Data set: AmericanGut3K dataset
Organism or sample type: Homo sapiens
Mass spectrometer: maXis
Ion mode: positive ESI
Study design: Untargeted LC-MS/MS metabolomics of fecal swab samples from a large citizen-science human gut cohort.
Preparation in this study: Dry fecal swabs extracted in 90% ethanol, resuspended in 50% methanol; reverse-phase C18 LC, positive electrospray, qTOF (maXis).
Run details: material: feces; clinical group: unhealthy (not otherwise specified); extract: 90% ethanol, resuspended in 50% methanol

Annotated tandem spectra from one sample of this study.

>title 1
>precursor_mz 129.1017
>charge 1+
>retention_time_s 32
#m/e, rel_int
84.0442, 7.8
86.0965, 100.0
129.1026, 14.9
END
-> C6H13N2O+; most likely C6H12N2O as [M+H]+. No structure assigned. Estimated probability 0.90.
Peaks:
84.0442 = C4H6NO+ loss of C2H7N
86.0965 = C5H12N+ loss of HNCO
129.1026 = C6H13N2O+ (precursor)

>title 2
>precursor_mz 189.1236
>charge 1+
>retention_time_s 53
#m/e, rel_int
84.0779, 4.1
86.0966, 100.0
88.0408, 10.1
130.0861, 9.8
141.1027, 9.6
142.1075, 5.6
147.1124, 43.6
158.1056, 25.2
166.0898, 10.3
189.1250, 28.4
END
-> C8H17N2O3+; most likely C8H16N2O3 as [M+H]+. No structure assigned. Likely class: Carboxylic acids and derivatives. Estimated probability 0.95.
Peaks:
86.0966 = C5H12N+
130.0861 = C6H12NO2+ loss of C2H5NO
141.1027 = C7H13N2O+ loss of CH4O2
147.1124 = C6H15N2O2+ loss of C2H2O
189.1250 = C8H17N2O3+ (precursor)

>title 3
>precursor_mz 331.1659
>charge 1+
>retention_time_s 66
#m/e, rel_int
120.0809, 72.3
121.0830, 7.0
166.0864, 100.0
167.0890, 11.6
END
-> Ion formula C18H23N2O4+; adduct and structure open. Likely class: Carboxylic acids and derivatives. Estimated probability 1.00.
Peaks:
120.0809 = C8H10N+
166.0864 = C9H12NO2+
